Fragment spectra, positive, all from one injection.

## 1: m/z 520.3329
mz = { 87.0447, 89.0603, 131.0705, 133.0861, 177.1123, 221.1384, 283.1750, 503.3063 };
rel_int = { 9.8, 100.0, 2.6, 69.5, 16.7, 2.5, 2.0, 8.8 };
ann = ["C4H7O2+", "C4H9O2+", "C6H11O3+", "C6H13O3+", "C8H17O4+", "C10H21O5+", "", "C22H47O12+ (loss of NH3)"]
[M+NH4]+ of undecaethylene glycol (C22H46O12); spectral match. OCCOCCOCCOCCOCCOCCOCCOCCOCCOCCOCCO. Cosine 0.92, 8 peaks. It comes off at 4.2 min.

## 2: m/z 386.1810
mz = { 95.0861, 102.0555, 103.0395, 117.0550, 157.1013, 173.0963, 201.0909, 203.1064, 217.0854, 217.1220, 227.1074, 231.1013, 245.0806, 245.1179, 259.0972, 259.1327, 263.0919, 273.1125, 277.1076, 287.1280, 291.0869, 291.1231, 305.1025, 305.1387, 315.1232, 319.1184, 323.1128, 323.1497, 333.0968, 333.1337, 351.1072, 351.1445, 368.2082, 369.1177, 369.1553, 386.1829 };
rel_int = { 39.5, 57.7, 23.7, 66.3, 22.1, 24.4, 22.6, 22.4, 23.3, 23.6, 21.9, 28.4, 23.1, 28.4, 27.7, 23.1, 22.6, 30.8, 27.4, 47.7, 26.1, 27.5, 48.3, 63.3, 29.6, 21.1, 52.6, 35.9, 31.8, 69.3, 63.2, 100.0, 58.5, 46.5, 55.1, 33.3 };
ann = ["C7H11+", "", "C4H7O3+", "C5H9O3+", "C12H13+", "C12H13O+", "C13H13O2+ (loss of C5H15NO6)", "C13H15O2+ (loss of C5H13NO6)", "", "C14H17O2+ (loss of C4H11NO6)", "C15H15O2+ (loss of C3H13NO6)", "", "", "C15H17O3+ (loss of C3H11NO5)", "C15H15O4+ (loss of C3H13NO4)", "C16H19O3+ (loss of C2H9NO5)", "", "C16H17O4+ (loss of C2H11NO4)", "C15H17O5+ (loss of C3H11NO3)", "C17H19O4+ (loss of CH9NO4)", "C15H15O6+ (loss of C3H13NO2)", "C16H19O5+ (loss of C2H9NO3)", "C16H17O6+ (loss of C2H11NO2)", "C17H21O5+ (loss of CH7NO3)", "C18H19O5+ (loss of H9NO3)", "C17H19O6+ (loss of CH9NO2)", "C16H19O7+ (loss of C2H9NO)", "C17H23O6+ (loss of CH5NO2)", "", "C18H21O6+ (loss of 2 H2O + NH3)", "", "C18H23O7+ (loss of H2O + NH3)", "", "", "C18H25O8+ (loss of NH3)", "precursor"]
Composition C18H28NO8+; not identified further. It comes off at 4.2 min.

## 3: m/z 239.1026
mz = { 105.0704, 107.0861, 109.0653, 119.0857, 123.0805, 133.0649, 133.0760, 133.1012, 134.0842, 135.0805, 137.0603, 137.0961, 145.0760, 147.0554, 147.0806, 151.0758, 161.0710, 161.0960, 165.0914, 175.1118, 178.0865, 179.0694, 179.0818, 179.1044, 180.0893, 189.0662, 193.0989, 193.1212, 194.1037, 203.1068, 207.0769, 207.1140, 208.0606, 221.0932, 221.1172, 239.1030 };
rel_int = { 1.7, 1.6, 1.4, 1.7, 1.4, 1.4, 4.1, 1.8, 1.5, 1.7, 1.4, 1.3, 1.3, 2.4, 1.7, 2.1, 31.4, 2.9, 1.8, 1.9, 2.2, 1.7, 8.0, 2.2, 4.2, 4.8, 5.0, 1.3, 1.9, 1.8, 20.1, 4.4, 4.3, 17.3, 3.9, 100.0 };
ann = ["C8H9+ (loss of C3H6N2O4)", "C8H11+ (loss of C3H4N2O4)", "C7H9O+ (loss of C4H6N2O3)", "C9H11+ (loss of C2H4N2O4)", "C8H11O+ (loss of C3H4N2O3)", "C9H9O+ (loss of C2H6N2O3)", "C8H9N2+ (loss of C3H6O4)", "C10H13+ (loss of CH2N2O4)", "", "C9H11O+ (loss of C2H4N2O3)", "C8H9O2+ (loss of C3H6N2O2)", "C9H13O+ (loss of C2H2N2O3)", "C9H9N2+ (loss of C2H6O4)", "C8H7N2O+ (loss of C3H8O3)", "C10H11O+ (loss of CH4N2O3)", "C9H11O2+ (loss of C2H4N2O2)", "C9H9N2O+ (loss of C2H6O3)", "", "C10H13O2+ (loss of CH2N2O2)", "", "C10H12NO2+ (loss of CH3NO2)", "", "C9H11N2O2+ (loss of C2H4O2)", "", "C9H12N2O2+•", "C10H9N2O2+ (loss of CH6O2)", "", "", "", "", "C10H11N2O3+ (loss of CH4O)", "", "C10H10NO4+ (loss of CH5N)", "C11H13N2O3+ (loss of H2O)", "", "precursor"]
Composition C11H15N2O4+; not identified further. It comes off at 4.2 min.

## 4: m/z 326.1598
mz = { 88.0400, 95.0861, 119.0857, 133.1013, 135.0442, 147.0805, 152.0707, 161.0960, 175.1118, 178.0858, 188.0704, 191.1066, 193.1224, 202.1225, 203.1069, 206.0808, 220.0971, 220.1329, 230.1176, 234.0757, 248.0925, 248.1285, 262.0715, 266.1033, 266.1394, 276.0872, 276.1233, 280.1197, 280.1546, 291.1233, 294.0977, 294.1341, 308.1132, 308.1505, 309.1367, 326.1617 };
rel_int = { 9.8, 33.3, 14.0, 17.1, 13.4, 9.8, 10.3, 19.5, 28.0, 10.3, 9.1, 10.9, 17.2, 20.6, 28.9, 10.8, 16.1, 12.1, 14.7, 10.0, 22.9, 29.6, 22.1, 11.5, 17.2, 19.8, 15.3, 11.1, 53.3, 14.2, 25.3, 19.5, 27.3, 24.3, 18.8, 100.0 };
ann = ["C3H6NO2+", "C7H11+", "C9H11+", "C10H13+ (loss of C6H11NO6)", "C8H7O2+ (loss of C8H17NO4)", "C10H11O+ (loss of C6H13NO5)", "C8H10NO2+ (loss of C8H14O4)", "C11H13O+ (loss of C5H11NO5)", "C12H15O+ (loss of C4H9NO5)", "", "", "C12H15O2+ (loss of C4H9NO4)", "C12H17O2+ (loss of C4H7NO4)", "C13H16NO+ (loss of C3H8O5)", "C13H15O2+ (loss of C3H9NO4)", "", "C12H14NO3+ (loss of C4H10O3)", "", "C14H16NO2+ (loss of C2H8O4)", "", "C13H14NO4+ (loss of C3H10O2)", "C14H18NO3+ (loss of C2H6O3)", "", "C13H16NO5+ (loss of C3H8O)", "C14H20NO4+ (loss of C2H4O2)", "", "C15H18NO4+ (loss of CH6O2)", "C14H18NO5+ (loss of C2H6O)", "C15H22NO4+ (loss of CH2O2)", "C16H19O5+ (loss of H2O + NH3)", "", "C15H20NO5+ (loss of CH4O)", "", "C16H22NO5+ (loss of H2O)", "", "precursor"]
Likely formula C16H23NO6 ([M+H]+, ion C16H24NO6+). Likely class: Carboxylic acids and derivatives. It comes off at 4.2 min.

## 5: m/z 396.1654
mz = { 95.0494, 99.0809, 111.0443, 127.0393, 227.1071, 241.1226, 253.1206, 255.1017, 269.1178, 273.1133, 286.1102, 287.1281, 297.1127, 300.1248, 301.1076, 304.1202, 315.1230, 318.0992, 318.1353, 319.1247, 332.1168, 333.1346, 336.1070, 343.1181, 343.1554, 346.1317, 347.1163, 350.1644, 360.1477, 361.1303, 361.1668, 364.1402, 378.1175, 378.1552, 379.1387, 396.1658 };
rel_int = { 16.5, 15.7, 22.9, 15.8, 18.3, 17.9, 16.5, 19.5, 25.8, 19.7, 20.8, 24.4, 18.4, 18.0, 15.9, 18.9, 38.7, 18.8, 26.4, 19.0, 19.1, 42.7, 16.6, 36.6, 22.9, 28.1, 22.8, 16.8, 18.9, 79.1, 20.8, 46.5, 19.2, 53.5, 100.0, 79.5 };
ann = ["C6H7O+", "C6H11O+", "C6H7O2+", "C6H7O3+", "C15H15O2+ (loss of C4H11NO6)", "C16H17O2+ (loss of C3H9NO6)", "", "C16H15O3+ (loss of C3H11NO5)", "C17H17O3+ (loss of C2H9NO5)", "C16H17O4+ (loss of C3H9NO4)", "", "C17H19O4+ (loss of C2H7NO4)", "C18H17O4+ (loss of CH9NO4)", "C17H18NO4+ (loss of C2H8O4)", "C17H17O5+ (loss of C2H9NO3)", "C16H18NO5+ (loss of C3H8O3)", "C18H19O5+ (loss of CH7NO3)", "C16H16NO6+ (loss of C3H10O2)", "C17H20NO5+ (loss of C2H6O3)", "", "", "C18H21O6+ (loss of CH5NO2)", "", "C19H19O6+ (loss of 2 H2O + NH3)", "", "", "", "", "", "C19H21O7+ (loss of H2O + NH3)", "", "C18H22NO7+ (loss of CH4O)", "", "C19H24NO7+ (loss of H2O)", "C19H23O8+ (loss of NH3)", "precursor"]
Composition C19H26NO8+; not identified further. It comes off at 4.2 min.

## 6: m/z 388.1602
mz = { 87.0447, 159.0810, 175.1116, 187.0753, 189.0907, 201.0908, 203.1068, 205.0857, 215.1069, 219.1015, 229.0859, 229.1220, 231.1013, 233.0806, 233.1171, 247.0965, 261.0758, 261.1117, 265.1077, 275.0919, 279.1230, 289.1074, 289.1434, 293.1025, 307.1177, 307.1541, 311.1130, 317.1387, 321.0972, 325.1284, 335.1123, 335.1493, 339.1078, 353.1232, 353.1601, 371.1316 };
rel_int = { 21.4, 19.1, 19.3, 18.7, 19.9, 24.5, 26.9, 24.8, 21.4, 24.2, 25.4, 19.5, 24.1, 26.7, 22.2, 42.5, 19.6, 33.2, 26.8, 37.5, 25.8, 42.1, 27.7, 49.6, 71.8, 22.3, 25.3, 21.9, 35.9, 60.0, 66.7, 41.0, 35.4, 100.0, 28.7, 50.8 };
ann = ["C4H7O2+", "C11H11O+", "C12H15O+", "C12H11O2+", "C12H13O2+ (loss of C5H13NO7)", "C13H13O2+ (loss of C4H13NO7)", "C13H15O2+ (loss of C4H11NO7)", "C12H13O3+ (loss of C5H13NO6)", "C14H15O2+ (loss of C3H11NO7)", "C13H15O3+ (loss of C4H11NO6)", "C14H13O3+ (loss of C3H13NO6)", "", "C14H15O3+ (loss of C3H11NO6)", "", "C14H17O3+ (loss of C3H9NO6)", "C14H15O4+ (loss of C3H11NO5)", "C14H13O5+ (loss of C3H13NO4)", "", "C14H17O5+ (loss of C3H9NO4)", "C15H15O5+ (loss of C2H11NO4)", "C15H19O5+ (loss of C2H7NO4)", "C16H17O5+ (loss of CH9NO4)", "", "C15H17O6+ (loss of C2H9NO3)", "C16H19O6+ (loss of CH7NO3)", "", "C15H19O7+ (loss of C2H7NO2)", "", "C16H17O7+ (loss of CH9NO2)", "C16H21O7+ (loss of CH5NO2)", "C17H19O7+ (loss of 2 H2O + NH3)", "", "C16H19O8+ (loss of CH7NO)", "C17H21O8+ (loss of H2O + NH3)", "", ""]
Likely formula C17H22O9 ([M+NH4]+, ion C17H26NO9+). Likely class: Prenol lipids. It comes off at 4.3 min.

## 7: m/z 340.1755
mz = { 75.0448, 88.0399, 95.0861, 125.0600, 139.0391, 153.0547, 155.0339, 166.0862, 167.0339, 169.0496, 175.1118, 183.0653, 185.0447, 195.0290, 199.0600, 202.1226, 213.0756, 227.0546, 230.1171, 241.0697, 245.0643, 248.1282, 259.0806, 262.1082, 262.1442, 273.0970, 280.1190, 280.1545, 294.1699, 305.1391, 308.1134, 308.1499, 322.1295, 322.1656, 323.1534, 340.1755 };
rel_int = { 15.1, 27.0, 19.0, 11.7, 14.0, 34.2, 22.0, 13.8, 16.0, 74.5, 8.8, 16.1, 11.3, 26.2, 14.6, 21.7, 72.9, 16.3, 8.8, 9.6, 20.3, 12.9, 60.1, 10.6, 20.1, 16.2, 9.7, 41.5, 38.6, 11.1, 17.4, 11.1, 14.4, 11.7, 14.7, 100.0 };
ann = ["C3H7O2+", "C3H6NO2+", "C7H11+", "C7H9O2+", "C7H7O3+", "C8H9O3+ (loss of C9H17NO3)", "C7H7O4+ (loss of C10H19NO2)", "C9H12NO2+ (loss of C8H14O4)", "C8H7O4+ (loss of C9H19NO2)", "C8H9O4+ (loss of C9H17NO2)", "C12H15O+ (loss of C5H11NO5)", "C9H11O4+ (loss of C8H15NO2)", "C8H9O5+ (loss of C9H17NO)", "C9H7O5+ (loss of C8H19NO)", "C9H11O5+ (loss of C8H15NO)", "C13H16NO+ (loss of C4H10O5)", "C10H13O5+ (loss of C7H13NO)", "", "", "", "", "C14H18NO3+ (loss of C3H8O3)", "", "C14H16NO4+ (loss of C3H10O2)", "C15H20NO3+ (loss of C2H6O3)", "", "C14H18NO5+ (loss of C3H8O)", "C15H22NO4+ (loss of C2H4O2)", "C16H24NO4+ (loss of CH2O2)", "C17H21O5+ (loss of H2O + NH3)", "", "C16H22NO5+ (loss of CH4O)", "", "C17H24NO5+ (loss of H2O)", "", "precursor"]
Composition C17H26NO6+; not identified further. It comes off at 4.3 min.

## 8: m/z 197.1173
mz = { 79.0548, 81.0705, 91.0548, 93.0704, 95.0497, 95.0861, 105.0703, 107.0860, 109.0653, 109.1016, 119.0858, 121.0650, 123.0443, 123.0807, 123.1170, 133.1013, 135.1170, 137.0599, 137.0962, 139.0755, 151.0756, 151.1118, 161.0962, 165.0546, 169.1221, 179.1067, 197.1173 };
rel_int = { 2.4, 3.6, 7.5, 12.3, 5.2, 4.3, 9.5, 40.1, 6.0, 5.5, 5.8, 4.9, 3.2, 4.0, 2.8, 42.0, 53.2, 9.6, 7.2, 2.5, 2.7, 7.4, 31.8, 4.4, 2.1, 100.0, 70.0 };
ann = ["C6H7+ (loss of C5H10O3)", "C6H9+ (loss of C5H8O3)", "C7H7+ (loss of C4H10O3)", "C7H9+ (loss of C4H8O3)", "C6H7O+ (loss of C5H10O2)", "C7H11+ (loss of C4H6O3)", "C8H9+ (loss of C3H8O3)", "C8H11+ (loss of C3H6O3)", "C7H9O+ (loss of C4H8O2)", "C8H13+ (loss of C3H4O3)", "C9H11+ (loss of C2H6O3)", "C8H9O+ (loss of C3H8O2)", "C7H7O2+ (loss of C4H10O)", "C8H11O+ (loss of C3H6O2)", "C9H15+ (loss of C2H2O3)", "C10H13+ (loss of CH2O2 + H2O)", "C10H15+ (loss of CH2O3)", "C8H9O2+ (loss of C3H8O)", "C9H13O+ (loss of C2H4O2)", "", "C9H11O2+ (loss of C2H6O)", "C10H15O+ (loss of CH2O2)", "C11H13O+ (loss of 2 H2O)", "", "C10H17O2+ (loss of CO)", "C11H15O2+ (loss of H2O)", "precursor"]
Level 2: Loliolide | C11H16O3 | [M+H]+ | C1(=O)C=C2C(C)(C)CC(O)CC2(C)O1. Belongs to Benzofurans. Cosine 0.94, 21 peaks. It comes off at 4.4 min.

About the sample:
Source given for the study: environmental samples
Acquired on: Q Exactive
Preparation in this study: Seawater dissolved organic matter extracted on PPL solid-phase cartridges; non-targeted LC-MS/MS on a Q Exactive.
Extract: PPL solid-phase extraction
Material: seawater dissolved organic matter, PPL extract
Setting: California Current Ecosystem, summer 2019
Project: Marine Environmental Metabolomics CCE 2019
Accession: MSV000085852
